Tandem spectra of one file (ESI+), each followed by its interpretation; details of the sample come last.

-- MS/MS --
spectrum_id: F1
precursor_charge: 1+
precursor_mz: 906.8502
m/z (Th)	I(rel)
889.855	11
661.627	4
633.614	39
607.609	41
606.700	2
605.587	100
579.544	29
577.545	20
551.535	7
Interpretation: Likely formula C57H108O6 ([M+NH4]+, ion C57H112NO6+). Observed at 1747 s.
Assigned peaks: 605.587: C40H77O3+

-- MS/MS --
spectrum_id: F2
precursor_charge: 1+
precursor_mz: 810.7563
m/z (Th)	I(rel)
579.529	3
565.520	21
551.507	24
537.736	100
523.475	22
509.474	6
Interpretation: Lipid: TG 47:0 (C50H96O6, [M+NH4]+). Observed at 1680 s.
Assigned peaks: 565.520: C36H69O4+ | 523.475: C33H63O4+

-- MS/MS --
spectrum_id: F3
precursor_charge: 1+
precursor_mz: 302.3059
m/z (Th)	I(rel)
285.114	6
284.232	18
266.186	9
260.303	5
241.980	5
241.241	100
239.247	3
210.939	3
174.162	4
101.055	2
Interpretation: Ion formula C18H40NO2+; adduct and structure open. Observed at 465 s.
Structure candidates for C18H36O2 [M+NH4]+, most likely first: stearic acid, CCCCCCCCCCCCCCCCCC(=O)O 0.30 | Butyl myristate, CCCCCCCCCCCCCC(=O)OCCCC 0.04 | ethyl hexadecanoate, CCCCCCCCCCCCCCCC(=O)OCC 0.04 | other 0.62

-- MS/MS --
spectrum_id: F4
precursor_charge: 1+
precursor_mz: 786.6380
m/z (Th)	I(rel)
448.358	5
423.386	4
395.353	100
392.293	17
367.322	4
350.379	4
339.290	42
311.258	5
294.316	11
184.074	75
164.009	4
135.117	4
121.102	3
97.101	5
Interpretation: Ion formula C45H89NO7P+; adduct and structure open. Class: Glycerophospholipids. Observed at 1504 s.
Assigned peaks: 395.353: C25H47O3+ | 392.293: C20H43NO4P+ | 367.322: C23H43O3+ | 339.290: C21H39O3+ | 311.258: C19H35O3+ | 294.316: C20H40N+ | 184.074: C5H15NO4P+ | 135.117: C10H15+ | 97.101: C7H13+

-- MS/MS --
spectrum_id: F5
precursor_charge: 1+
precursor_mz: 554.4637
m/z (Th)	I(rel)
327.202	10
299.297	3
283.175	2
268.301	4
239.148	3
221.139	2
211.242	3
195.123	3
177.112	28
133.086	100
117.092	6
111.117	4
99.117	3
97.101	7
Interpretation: Likely formula C29H60O8 ([M+NH4]+, ion C29H64NO8+). Class: Organooxygen compounds. Observed at 586 s.
Assigned peaks: 327.202: C14H31O8+ | 268.301: C18H38N+ | 117.092: C6H13O2+ | 97.101: C7H13+
Structure candidates for C29H60O8 [M+NH4]+, most likely first: CCCCCCCCCCCCCCCOCCOCCOCCOCCOCCOCCOCCO 0.53 | other 0.47

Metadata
Organism or sample type: Homo sapiens
MS platform: LTQ Orbitrap Velos
Preparation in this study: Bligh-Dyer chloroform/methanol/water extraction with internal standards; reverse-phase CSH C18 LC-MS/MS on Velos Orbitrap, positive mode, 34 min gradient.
Material: cells
Time: 48 h
Strain: HEK293T
Treatment: viral protein orf10 plasmid
Dataset: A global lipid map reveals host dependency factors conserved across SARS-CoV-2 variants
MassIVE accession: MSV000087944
